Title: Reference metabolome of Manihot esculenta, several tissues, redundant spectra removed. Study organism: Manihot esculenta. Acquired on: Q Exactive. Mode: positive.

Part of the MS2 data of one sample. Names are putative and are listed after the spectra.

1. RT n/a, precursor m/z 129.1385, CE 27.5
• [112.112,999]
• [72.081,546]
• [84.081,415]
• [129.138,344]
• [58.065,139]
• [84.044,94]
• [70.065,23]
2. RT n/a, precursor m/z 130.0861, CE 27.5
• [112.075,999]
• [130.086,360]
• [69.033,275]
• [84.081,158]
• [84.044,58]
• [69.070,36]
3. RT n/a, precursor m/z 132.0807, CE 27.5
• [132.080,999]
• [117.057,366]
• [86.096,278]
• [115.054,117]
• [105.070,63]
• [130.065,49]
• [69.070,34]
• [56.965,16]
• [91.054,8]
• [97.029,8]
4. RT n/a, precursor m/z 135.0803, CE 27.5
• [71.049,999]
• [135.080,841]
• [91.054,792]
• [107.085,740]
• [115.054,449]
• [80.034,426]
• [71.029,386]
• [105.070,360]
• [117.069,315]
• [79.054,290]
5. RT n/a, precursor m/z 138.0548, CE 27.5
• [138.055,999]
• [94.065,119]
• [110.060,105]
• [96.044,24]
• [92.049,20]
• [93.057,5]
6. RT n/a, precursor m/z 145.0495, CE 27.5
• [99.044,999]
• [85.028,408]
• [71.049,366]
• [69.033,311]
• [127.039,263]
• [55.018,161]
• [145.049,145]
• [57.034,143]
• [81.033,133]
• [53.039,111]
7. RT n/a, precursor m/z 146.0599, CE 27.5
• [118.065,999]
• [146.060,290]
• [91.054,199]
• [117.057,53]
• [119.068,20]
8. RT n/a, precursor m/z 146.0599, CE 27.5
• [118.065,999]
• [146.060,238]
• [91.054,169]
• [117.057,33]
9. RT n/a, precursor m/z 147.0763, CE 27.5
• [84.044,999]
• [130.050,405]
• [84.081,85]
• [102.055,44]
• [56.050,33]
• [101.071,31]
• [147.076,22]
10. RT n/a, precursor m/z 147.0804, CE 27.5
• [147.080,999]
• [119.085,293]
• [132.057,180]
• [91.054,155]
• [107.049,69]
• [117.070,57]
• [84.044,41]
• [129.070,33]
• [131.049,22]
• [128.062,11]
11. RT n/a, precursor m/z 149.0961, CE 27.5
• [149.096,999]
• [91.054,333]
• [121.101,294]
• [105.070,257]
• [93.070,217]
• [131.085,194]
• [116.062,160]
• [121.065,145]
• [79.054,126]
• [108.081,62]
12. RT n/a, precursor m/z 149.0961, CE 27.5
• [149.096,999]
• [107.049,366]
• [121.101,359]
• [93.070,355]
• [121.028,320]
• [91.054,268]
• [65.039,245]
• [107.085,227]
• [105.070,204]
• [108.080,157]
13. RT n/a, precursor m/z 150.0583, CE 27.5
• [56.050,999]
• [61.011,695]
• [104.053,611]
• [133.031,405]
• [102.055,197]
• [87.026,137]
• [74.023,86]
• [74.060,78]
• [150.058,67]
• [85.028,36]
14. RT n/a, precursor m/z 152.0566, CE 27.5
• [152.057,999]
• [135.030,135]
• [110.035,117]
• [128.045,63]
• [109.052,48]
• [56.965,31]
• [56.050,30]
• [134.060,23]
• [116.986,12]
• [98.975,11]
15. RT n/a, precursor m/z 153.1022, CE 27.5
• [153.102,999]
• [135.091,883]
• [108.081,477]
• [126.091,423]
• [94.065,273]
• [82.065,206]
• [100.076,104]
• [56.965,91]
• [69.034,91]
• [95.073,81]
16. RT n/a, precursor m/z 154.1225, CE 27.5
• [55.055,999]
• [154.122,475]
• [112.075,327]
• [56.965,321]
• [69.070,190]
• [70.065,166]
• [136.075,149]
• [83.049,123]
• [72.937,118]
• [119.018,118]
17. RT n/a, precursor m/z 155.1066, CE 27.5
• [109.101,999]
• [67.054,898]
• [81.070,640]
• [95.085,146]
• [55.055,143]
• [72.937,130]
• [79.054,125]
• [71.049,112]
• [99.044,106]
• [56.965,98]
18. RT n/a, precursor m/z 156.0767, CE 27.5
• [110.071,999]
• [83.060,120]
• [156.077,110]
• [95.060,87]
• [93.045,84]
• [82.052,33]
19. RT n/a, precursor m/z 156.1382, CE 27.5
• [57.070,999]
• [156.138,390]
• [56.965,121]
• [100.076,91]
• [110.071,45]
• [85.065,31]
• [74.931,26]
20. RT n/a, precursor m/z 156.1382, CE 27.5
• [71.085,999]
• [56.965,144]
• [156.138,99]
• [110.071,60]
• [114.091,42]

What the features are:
1 (129.1385): C7H17N2+; most likely C7H16N2 as [M+H]+. No structure assigned.
Peak assignments: 129.138 = precursor; 112.112 = C7H14N+ (NH3 lost); 84.081 = C5H10N+ (C2H7N lost); 72.081 = C4H10N+ (C3H7N lost); 58.065 = C3H8N+ (C4H9N lost)
Candidates for C7H16N2 [M+H]+, with the chance of each: 3-pyrrolidin-1-ylpropan-1-amine, NCCCN1CCCC1 (23%); something else (77%)
2 (130.0861): C6H12NO2+; most likely C6H11NO2 as [M+H]+. No structure assigned. (p = 0.94).
Peak assignments: 130.086 = precursor; 112.075 = C6H10NO+ (H2O lost); 84.081 = C5H10N+ (CH2O2 lost); 84.044 = C4H6NO+ (C2H6O lost); 69.033 = C4H5O+ (C2H7NO lost)
Candidates for C6H11NO2 [M+H]+, with the chance of each: 1-(2-Hydroxyethyl)pyrrolidin-2-one, O=C1CCCN1CCO (50%); something else (50%)
3 (132.0807): Ion formula C9H10N+; adduct and structure open. Likely class: Indoles and derivatives.
Peak assignments: 132.080 = precursor; 117.057 = C8H7N+•; 115.054 = C9H7+ (NH3 lost); 105.070 = C8H9+ (HCN lost)
4 (135.0803): Ion formula C9H11O+; adduct and structure open.
Peak assignments: 135.080 = precursor; 117.069 = C9H9+ (H2O lost); 107.085 = C8H11+ (CO lost); 105.070 = C8H9+ (CH2O lost); 91.054 = C7H7+ (C2H4O lost); 79.054 = C6H7+ (C3H4O lost); 71.049 = C4H7O+ (C5H4 lost)
5 (138.0548): Ion formula C7H8NO2+; adduct and structure open. (p = 1.00).
Peak assignments: 138.055 = precursor; 110.060 = C6H8NO+ (CO lost); 96.044 = C5H6NO+ (C2H2O lost); 94.065 = C6H8N+ (CO2 lost); 92.049 = C6H6N+ (CH2O2 lost)
6 (145.0495): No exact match. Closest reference: Monomethyl glutaric acid, COC(=O)CCCC(=O)O ([M+H-H2O]+ 129.0546), shifted by +15.9949 (+O). Ion formula C6H9O4+. Reads as an extra oxygen (hydroxylated or oxidized form).
Peak assignments: 145.049 = precursor; 127.039 = C6H7O3+ (H2O lost); 99.044 = C5H7O2+ (CH2O2 lost); 85.028 = C4H5O2+ (C2H4O2 lost); 81.033 = C5H5O+ (CH2O2 + H2O lost); 71.049 = C4H7O+ (C2H2O3 lost); 69.033 = C4H5O+ (C2H4O3 lost); 57.034 = C3H5O+ (C3H4O3 lost); 55.018 = C3H3O+ (C3H6O3 lost); 53.039 = C4H5+ (C2H4O4 lost)
7 (146.0599): Ion formula C9H8NO+; adduct and structure open. (p = 1.00).
Peak assignments: 146.060 = precursor; 118.065 = C8H8N+ (CO lost); 91.054 = C7H7+ (C2HNO lost)
8 (146.0599): Ion formula C9H8NO+; adduct and structure open.
Peak assignments: 146.060 = precursor; 118.065 = C8H8N+ (CO lost); 91.054 = C7H7+ (C2HNO lost)
9 (147.0763): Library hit: Glutamine; C5H10N2O3; [M+H]+; N=C(O)CCC(N)C(=O)O. (Organic acids and derivatives / Carboxylic acids and derivatives).
Peak assignments: 147.076 = precursor; 130.050 = C5H8NO3+ (NH3 lost); 102.055 = C4H8NO2+ (CH3NO lost); 101.071 = C4H9N2O+ (CH2O2 lost); 84.044 = C4H6NO+ (CH5NO2 lost); 56.050 = C3H6N+ (C2H5NO3 lost)
10 (147.0804): Ion formula C10H11O+; adduct and structure open.
Peak assignments: 147.080 = precursor; 132.057 = C9H8O+•; 131.049 = C9H7O+ (CH4 lost); 129.070 = C10H9+ (H2O lost); 119.085 = C9H11+ (CO lost); 117.070 = C9H9+ (CH2O lost); 107.049 = C7H7O+ (C3H4 lost); 91.054 = C7H7+ (C3H4O lost)
11 (149.0961): Ion formula C10H13O+; adduct and structure open.
Peak assignments: 149.096 = precursor; 131.085 = C10H11+ (H2O lost); 121.101 = C9H13+ (CO lost); 121.065 = C8H9O+ (C2H4 lost); 116.062 = C9H8+•; 105.070 = C8H9+ (C2H4O lost); 93.070 = C7H9+ (C3H4O lost); 91.054 = C7H7+ (C3H6O lost); 79.054 = C6H7+ (C4H6O lost)
12 (149.0961): Ion formula C10H13O+; adduct and structure open.
Peak assignments: 149.096 = precursor; 121.101 = C9H13+ (CO lost); 107.085 = C8H11+ (C2H2O lost); 107.049 = C7H7O+ (C3H6 lost); 105.070 = C8H9+ (C2H4O lost); 93.070 = C7H9+ (C3H4O lost); 91.054 = C7H7+ (C3H6O lost); 65.039 = C5H5+ (C5H8O lost)
13 (150.0583): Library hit: Methionine; C5H11NO2S; [M+H]+; CSCCC(N)C(=O)O.
Peak assignments: 150.058 = precursor; 133.031 = C5H9O2S+ (NH3 lost); 104.053 = C4H10NS+ (CH2O2 lost); 102.055 = C4H8NO2+ (CH4S lost); 87.026 = C4H7S+ (CH5NO2 lost); 85.028 = C4H5O2+ (CH7NS lost); 74.060 = C3H8NO+ (C2H4OS lost); 74.023 = C2H4NO2+ (C3H8S lost); 61.011 = C2H5S+ (C3H7NO2 lost); 56.050 = C3H6N+ (C2H6O2S lost)
14 (152.0566): Ion formula C5H6N5O+; adduct and structure open. Likely class: Imidazopyrimidines.
Peak assignments: 152.057 = precursor; 135.030 = C5H3N4O+ (NH3 lost); 110.035 = C4H4N3O+ (CH2N2 lost); 56.050 = C3H6N+ (C2N4O lost)
15 (153.1022): Ion formula C8H13N2O+; adduct and structure open. (p = 1.00).
Peak assignments: 153.102 = precursor; 135.091 = C8H11N2+ (H2O lost); 126.091 = C7H12NO+ (HCN lost); 108.081 = C7H10N+ (CH3NO lost); 100.076 = C5H10NO+ (C3H3N lost); 94.065 = C6H8N+ (C2H5NO lost); 82.065 = C5H8N+ (C3H5NO lost); 69.034 = C4H5O+ (C4H8N2 lost)
16 (154.1225): Ion formula C9H16NO+; adduct and structure open. (p = 0.98).
Peak assignments: 154.122 = precursor; 112.075 = C6H10NO+ (C3H6 lost); 83.049 = C5H7O+ (C4H9N lost); 70.065 = C4H8N+ (C5H8O lost); 69.070 = C5H9+ (C4H7NO lost); 55.055 = C4H7+ (C5H9NO lost)
Candidates for C9H15NO [M+H]+, with the chance of each: N-but-3-enylpent-4-enamide, C=CCCNC(=O)CCC=C (27%); something else (73%)
17 (155.1066): C9H15O2+; most likely C9H14O2 as [M+H]+. No structure assigned.
Peak assignments: 109.101 = C8H13+ (CH2O2 lost); 99.044 = C5H7O2+ (C4H8 lost); 95.085 = C7H11+ (C2H4O2 lost); 81.070 = C6H9+ (C3H6O2 lost); 79.054 = C6H7+ (C3H8O2 lost); 71.049 = C4H7O+ (C5H8O lost); 67.054 = C5H7+ (C4H8O2 lost); 55.055 = C4H7+
18 (156.0767): [M+H]+ of histidine (C6H9N3O2); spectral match. OC(=O)C(N)Cc1cnc[nH]1. Class: Organic acids and derivatives > Carboxylic acids and derivatives.
Peak assignments: 156.077 = precursor; 110.071 = C5H8N3+ histidine immonium; 95.060 = C5H7N2+ (CH3NO2 lost); 93.045 = C5H5N2+ (CH5NO2 lost); 83.060 = C4H7N2+ (piece *Cc1cnc[nH]1)
19 (156.1382): Ion formula C9H18NO+; adduct and structure open.
Peak assignments: 156.138 = precursor; 100.076 = C5H10NO+ (C4H8 lost); 57.070 = C4H9+ (C5H9NO lost)
20 (156.1382): Ion formula C9H18NO+; adduct and structure open.
Peak assignments: 156.138 = precursor; 114.091 = C6H12NO+ (C3H6 lost); 71.085 = C5H11+ (C4H7NO lost)
